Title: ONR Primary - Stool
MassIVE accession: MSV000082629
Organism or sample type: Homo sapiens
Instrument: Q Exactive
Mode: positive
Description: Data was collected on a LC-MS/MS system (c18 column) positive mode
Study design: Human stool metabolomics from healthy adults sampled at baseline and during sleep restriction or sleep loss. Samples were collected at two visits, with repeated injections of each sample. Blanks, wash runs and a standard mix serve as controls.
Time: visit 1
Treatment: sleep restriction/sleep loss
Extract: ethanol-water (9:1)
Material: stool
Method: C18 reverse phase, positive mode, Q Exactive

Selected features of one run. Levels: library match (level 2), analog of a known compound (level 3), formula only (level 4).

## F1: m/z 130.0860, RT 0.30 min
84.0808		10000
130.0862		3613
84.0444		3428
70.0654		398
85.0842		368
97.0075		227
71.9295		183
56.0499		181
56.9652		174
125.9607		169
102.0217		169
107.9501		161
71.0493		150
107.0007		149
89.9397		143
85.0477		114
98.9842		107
Likely formula C6H11NO2 ([M+H]+, ion C6H12NO2+). (p = 0.98).
Possible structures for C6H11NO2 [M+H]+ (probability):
- Pipecolic acid, O=C(O)C1CCCCN1, p=35%
- none of these, p=65%
Peak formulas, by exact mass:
- 84.0444: C4H6NO+ (loss of C2H6O)
- 84.0808: C5H10N+ (loss of CH2O2)
- 130.0862: C6H12NO2+ precursor

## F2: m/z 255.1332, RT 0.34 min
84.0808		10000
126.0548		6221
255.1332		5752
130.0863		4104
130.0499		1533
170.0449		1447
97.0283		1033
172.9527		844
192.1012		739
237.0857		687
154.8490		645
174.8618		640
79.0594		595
Composition C12H19N2O4+; not identified further. (p = 1.00).
Possible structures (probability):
- NC(CCCC[n+]1cc(O)cc(CO)c1)C(=O)O as [M]+, p=12%
- Pyridosine, Cc1cc(=O)c(O)cn1CCCCC(N)C(=O)O as [M+H]+, p=10%
- Cc1c(O)c(=O)ccn1CCCCC(N)C(=O)O as [M+H]+, p=4%
- none of these, p=74%
Peak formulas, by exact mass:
- 84.0808: C5H10N+
- 97.0283: C5H5O2+
- 126.0548: C6H8NO2+
- 130.0499: C5H8NO3+
- 130.0863: C6H12NO2+
- 170.0449: C7H8NO4+ (loss of C5H11N)
- 192.1012: C11H14NO2+ (loss of CH5NO2)
- 255.1332: C12H19N2O4+ precursor

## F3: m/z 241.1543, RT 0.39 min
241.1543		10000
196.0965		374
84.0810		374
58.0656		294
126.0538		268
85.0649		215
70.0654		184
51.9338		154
Composition C12H21N2O3+; not identified further. (p = 0.98).
Peak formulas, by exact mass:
- 58.0656: C3H8N+
- 70.0654: C4H8N+
- 84.0810: C5H10N+
- 85.0649: C5H9O+
- 196.0965: C10H14NO3+ (loss of C2H7N)
- 241.1543: C12H21N2O3+ precursor

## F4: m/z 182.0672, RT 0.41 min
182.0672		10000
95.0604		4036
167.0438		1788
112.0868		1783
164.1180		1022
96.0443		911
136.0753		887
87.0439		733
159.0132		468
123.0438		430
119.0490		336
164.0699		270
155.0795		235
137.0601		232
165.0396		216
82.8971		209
Likely formula C6H7N5O2 ([M+H]+, ion C6H8N5O2+). (p = 0.95).
Peak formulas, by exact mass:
- 95.0604: C5H7N2+ (loss of CHN3O2)
- 165.0396: C6H5N4O2+ (loss of NH3)
- 167.0438: C5H5N5O2+•
- 182.0672: C6H8N5O2+ precursor

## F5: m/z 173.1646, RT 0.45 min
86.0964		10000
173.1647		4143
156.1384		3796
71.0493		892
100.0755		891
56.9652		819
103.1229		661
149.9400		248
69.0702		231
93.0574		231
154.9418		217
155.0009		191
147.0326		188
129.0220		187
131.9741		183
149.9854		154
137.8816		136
Likely formula C9H20N2O ([M+H]+, ion C9H21N2O+). (p = 0.98).
Possible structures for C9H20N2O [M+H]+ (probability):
- N-(5-aminopentyl)butanamide, CCCC(=O)NCCCCCN (in silico), p=11%
- N-(5-aminopentyl)-2-methylpropanamide, CC(C)C(=O)NCCCCCN, p=5%
- none of these, p=84%
Peak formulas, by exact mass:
- 71.0493: C4H7O+
- 86.0964: C5H12N+ (loss of C4H9NO)
- 100.0755: C5H10NO+ (loss of C4H11N)
- 103.1229: C5H15N2+ (loss of C4H6O)
- 156.1384: C9H18NO+ (loss of NH3)
- 173.1647: C9H21N2O+ precursor

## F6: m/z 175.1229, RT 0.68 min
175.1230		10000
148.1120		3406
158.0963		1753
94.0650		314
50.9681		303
Likely formula C11H14N2 ([M+H]+, ion C11H15N2+). (p = 0.92).
Peak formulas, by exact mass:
- 94.0650: C6H8N+ (loss of C5H7N)
- 148.1120: C10H14N+ (loss of HCN)
- 158.0963: C11H12N+ (loss of NH3)
- 175.1230: C11H15N2+ precursor

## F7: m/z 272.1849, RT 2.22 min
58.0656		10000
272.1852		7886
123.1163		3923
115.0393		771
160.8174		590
Likely formula C14H25NO4 ([M+H]+, ion C14H26NO4+). Likely class: Fatty Acyls. (p = 0.96).
Possible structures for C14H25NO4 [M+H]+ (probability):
- COC(=O)CCC(=O)OC1CC(C)(C)NC(C)(C)C1, p=25%
- CC1(C)CC(OC(=O)CCCC(=O)O)CC(C)(C)N1, p=23%
- CC(CC(=O)OC1CC(C)(C)NC(C)(C)C1)C(=O)O, p=4%
- none of these, p=48%
Peak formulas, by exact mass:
- 58.0656: C3H8N+
- 115.0393: C5H7O3+
- 123.1163: C9H15+
- 272.1852: C14H26NO4+ precursor

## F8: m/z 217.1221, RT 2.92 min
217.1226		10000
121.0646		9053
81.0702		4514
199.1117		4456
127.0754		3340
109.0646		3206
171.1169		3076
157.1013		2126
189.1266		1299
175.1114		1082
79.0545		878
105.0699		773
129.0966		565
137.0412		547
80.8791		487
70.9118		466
Composition C14H17O2+; not identified further. (p = 0.99).
Peak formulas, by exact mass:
- 79.0545: C6H7+
- 81.0702: C6H9+
- 105.0699: C8H9+
- 109.0646: C7H9O+
- 121.0646: C8H9O+ (loss of C6H8O)
- 127.0754: C7H11O2+ (loss of C7H6)
- 157.1013: C12H13+ (loss of C2H4O2)
- 171.1169: C13H15+ (loss of CH2O2)
- 175.1114: C12H15O+ (loss of C2H2O)
- 189.1266: C13H17O+ (loss of CO)
- 199.1117: C14H15O+ (loss of H2O)
- 217.1226: C14H17O2+ precursor

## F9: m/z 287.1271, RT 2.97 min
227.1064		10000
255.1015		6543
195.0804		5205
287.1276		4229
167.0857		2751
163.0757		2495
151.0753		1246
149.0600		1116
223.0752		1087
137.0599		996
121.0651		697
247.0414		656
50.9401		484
Composition C17H19O4+; not identified further. (p = 1.00).
Peak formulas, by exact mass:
- 121.0651: C8H9O+
- 137.0599: C8H9O2+
- 149.0600: C9H9O2+
- 151.0753: C9H11O2+
- 163.0757: C10H11O2+
- 167.0857: C13H11+
- 195.0804: C14H11O+ (loss of C3H8O3)
- 223.0752: C15H11O2+ (loss of C2H8O2)
- 227.1064: C15H15O2+ (loss of C2H4O2)
- 255.1015: C16H15O3+ (loss of CH4O)
- 287.1276: C17H19O4+ precursor

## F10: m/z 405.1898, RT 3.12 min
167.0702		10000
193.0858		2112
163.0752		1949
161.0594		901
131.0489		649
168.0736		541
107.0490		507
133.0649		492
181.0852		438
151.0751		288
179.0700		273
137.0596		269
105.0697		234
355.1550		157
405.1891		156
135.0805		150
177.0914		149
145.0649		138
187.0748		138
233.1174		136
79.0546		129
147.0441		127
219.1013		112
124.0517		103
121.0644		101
Level 3: related to the [M+H]+ ion of Hexahydrocurcumin, COc1cc(CCC(=O)CC(O)CCc2ccc(O)c(OC)c2)ccc1O, with +CH2O (+30.0106 Da). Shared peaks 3, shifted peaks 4. Ion C22H29O7+, neutral C22H28O7. The scaffold is a hypothesis.
Peak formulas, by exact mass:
- 131.0489: C9H7O+
- 137.0596: C8H9O2+
- 145.0649: C10H9O+
- 161.0594: C10H9O2+
- 163.0752: C10H11O2+
- 167.0702: C9H11O3+
- 177.0914: C11H13O2+
- 179.0700: C10H11O3+
- 193.0858: C11H13O3+
- 405.1891: C22H29O7+ precursor

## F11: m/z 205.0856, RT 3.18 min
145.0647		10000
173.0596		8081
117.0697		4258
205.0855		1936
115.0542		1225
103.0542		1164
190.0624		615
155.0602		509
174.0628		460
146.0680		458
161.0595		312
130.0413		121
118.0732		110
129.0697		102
Composition C12H13O3+; not identified further. (p = 1.00).
Peak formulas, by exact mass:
- 103.0542: C8H7+
- 115.0542: C9H7+ (loss of C3H6O3)
- 117.0697: C9H9+ (loss of C3H4O3)
- 145.0647: C10H9O+ (loss of C2H4O2)
- 173.0596: C11H9O2+ (loss of CH4O)
- 205.0855: C12H13O3+ precursor

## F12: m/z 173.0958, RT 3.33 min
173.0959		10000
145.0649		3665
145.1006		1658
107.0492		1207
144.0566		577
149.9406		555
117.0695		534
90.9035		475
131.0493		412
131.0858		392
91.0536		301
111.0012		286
Composition C12H13O+; not identified further. (p = 1.00).
Peak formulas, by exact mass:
- 91.0536: C7H7+ (loss of C5H6O)
- 107.0492: C7H7O+ (loss of C5H6)
- 117.0695: C9H9+ (loss of C3H4O)
- 131.0493: C9H7O+ (loss of C3H6)
- 131.0858: C10H11+ (loss of C2H2O)
- 144.0566: C10H8O+•
- 145.0649: C10H9O+ (loss of C2H4)
- 145.1006: C11H13+ (loss of CO)
- 173.0959: C12H13O+ precursor

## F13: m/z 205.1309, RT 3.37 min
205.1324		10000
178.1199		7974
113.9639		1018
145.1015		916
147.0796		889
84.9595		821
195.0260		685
Likely formula C10H18N2O ([M+Na]+, ion C10H18N2NaO+). Another ion of the same compound would help confirm this. (p = 0.92).
Peak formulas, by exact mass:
- 178.1199: C9H17NNaO+ (loss of HCN)
- 205.1324: C10H18N2NaO+ precursor

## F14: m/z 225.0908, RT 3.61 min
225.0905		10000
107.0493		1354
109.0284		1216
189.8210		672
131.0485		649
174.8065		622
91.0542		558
Composition C15H13O2+; not identified further. (p = 0.94).
Possible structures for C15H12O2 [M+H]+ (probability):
- pterocarpan, c1ccc2c(c1)OC1c3ccccc3OCC21, p=25%
- 2,2'-spirobi[3H-1-benzofuran], c1ccc2c(c1)CC1(Cc3ccccc3O1)O2, p=16%
- none of these, p=59%
Peak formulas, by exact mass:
- 91.0542: C7H7+
- 107.0493: C7H7O+
- 109.0284: C6H5O2+
- 131.0485: C9H7O+ (loss of C6H6O)
- 225.0905: C15H13O2+ precursor

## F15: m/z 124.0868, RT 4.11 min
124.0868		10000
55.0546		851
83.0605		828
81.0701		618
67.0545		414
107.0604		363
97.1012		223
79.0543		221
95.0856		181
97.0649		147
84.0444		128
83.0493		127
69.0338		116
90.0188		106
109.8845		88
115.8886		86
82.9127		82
Composition C6H10N3+; not identified further. (p = 1.00).
Peak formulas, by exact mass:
- 55.0546: C4H7+ (loss of C2H3N3)
- 67.0545: C5H7+ (loss of CH3N3)
- 83.0605: C4H7N2+ (loss of C2H3N)
- 107.0604: C6H7N2+ (loss of NH3)
- 124.0868: C6H10N3+ precursor

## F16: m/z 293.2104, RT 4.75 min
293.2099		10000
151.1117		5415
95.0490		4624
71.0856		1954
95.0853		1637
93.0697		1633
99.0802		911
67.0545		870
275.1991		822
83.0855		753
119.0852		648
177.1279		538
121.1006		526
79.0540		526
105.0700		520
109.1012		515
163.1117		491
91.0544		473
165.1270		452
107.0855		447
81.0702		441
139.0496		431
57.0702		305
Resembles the [M+H-H2O]+ spectrum of FA 18:3;O (m/z 277.2162); the precursor differs by +O. 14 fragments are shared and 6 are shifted. That gives C18H29O3+. The scaffold is a hypothesis.
Peak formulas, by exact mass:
- 57.0702: C4H9+
- 67.0545: C5H7+
- 71.0856: C5H11+
- 79.0540: C6H7+
- 81.0702: C6H9+
- 83.0855: C6H11+
- 91.0544: C7H7+
- 93.0697: C7H9+
- 95.0490: C6H7O+
- 95.0853: C7H11+
- 99.0802: C6H11O+
- 105.0700: C8H9+
- 107.0855: C8H11+
- 109.1012: C8H13+
- 119.0852: C9H11+
- 121.1006: C9H13+
- 151.1117: C10H15O+
- 163.1117: C11H15O+
- 165.1270: C11H17O+
- 177.1279: C12H17O+
- 293.2099: C18H29O3+ precursor

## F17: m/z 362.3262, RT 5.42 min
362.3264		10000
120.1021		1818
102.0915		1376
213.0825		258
Composition C20H44NO4+; not identified further. Likely class: Organonitrogen compounds. (p = 0.98).
Possible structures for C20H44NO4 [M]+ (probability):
- CCCCCCCCCCCCOC(C(C)O)[N+](C)(CCO)CCO, p=12%
- CCCCCCCCCC(CC)OC(C(C)O)[N+](C)(CCO)CCO, p=7%
- CCCCCCCCCCCCOCC(O)C[N+](C)(CCO)CCO, p=4%
- none of these, p=77%
Peak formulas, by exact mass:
- 102.0915: C5H12NO+
- 120.1021: C5H14NO2+
- 362.3264: C20H44NO4+ precursor

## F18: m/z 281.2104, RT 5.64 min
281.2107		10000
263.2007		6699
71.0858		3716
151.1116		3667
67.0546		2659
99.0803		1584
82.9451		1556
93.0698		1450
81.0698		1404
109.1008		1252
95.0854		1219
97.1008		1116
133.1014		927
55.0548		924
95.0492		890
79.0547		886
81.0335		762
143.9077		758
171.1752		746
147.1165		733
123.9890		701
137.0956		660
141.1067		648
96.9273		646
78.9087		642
Composition C17H29O3+; not identified further. (p = 1.00).
Peak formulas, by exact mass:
- 55.0548: C4H7+
- 67.0546: C5H7+
- 71.0858: C5H11+
- 79.0547: C6H7+
- 81.0335: C5H5O+
- 81.0698: C6H9+
- 93.0698: C7H9+
- 95.0492: C6H7O+
- 95.0854: C7H11+
- 97.1008: C7H13+
- 99.0803: C6H11O+
- 109.1008: C8H13+
- 133.1014: C10H13+
- 137.0956: C9H13O+
- 147.1165: C11H15+
- 151.1116: C10H15O+
- 171.1752: C11H23O+
- 263.2007: C17H27O2+ (loss of H2O)
- 281.2107: C17H29O3+ precursor

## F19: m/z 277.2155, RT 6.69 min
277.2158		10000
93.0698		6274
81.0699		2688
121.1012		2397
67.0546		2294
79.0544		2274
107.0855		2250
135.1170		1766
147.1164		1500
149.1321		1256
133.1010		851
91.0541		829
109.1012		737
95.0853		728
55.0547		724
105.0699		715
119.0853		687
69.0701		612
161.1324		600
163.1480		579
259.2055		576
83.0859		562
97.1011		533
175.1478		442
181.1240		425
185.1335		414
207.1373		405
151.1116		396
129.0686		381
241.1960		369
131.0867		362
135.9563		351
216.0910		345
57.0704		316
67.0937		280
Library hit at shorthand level: FA 18:3;O | C18H30O3 | [M+H-H2O]+.
Peak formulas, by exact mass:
- 55.0547: C4H7+
- 57.0704: C4H9+
- 67.0546: C5H7+
- 69.0701: C5H9+
- 79.0544: C6H7+
- 81.0699: C6H9+
- 83.0859: C6H11+
- 91.0541: C7H7+
- 93.0698: C7H9+
- 95.0853: C7H11+
- 97.1011: C7H13+
- 105.0699: C8H9+
- 107.0855: C8H11+
- 109.1012: C8H13+
- 119.0853: C9H11+
- 121.1012: C9H13+
- 133.1010: C10H13+
- 135.1170: C10H15+
- 147.1164: C11H15+
- 149.1321: C11H17+
- 161.1324: C12H17+
- 163.1480: C12H19+
- 175.1478: C13H19+
- 259.2055: C18H27O+ (loss of H2O)
- 277.2158: C18H29O2+ precursor

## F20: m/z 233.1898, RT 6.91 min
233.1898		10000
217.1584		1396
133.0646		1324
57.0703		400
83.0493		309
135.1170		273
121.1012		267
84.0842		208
Composition C16H25O+; not identified further. (p = 0.98).
Peak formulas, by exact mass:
- 57.0703: C4H9+
- 83.0493: C5H7O+
- 121.1012: C9H13+
- 133.0646: C9H9O+
- 135.1170: C10H15+ (loss of C6H10O)
- 217.1584: C15H21O+ (loss of CH4)
- 233.1898: C16H25O+ precursor

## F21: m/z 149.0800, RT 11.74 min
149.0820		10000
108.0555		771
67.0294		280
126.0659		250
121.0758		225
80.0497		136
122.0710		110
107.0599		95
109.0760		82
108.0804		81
Composition C7H9N4+; not identified further. (p = 0.91).
Peak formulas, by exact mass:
- 67.0294: C3H3N2+ (loss of C4H6N2)
- 80.0497: C5H6N+ (loss of C2H3N3)
- 107.0599: C6H7N2+ (loss of CH2N2)
- 108.0555: C5H6N3+ (loss of C2H3N)
- 109.0760: C6H9N2+ (loss of CN2)
- 122.0710: C6H8N3+ (loss of HCN)
- 149.0820: C7H9N4+ precursor
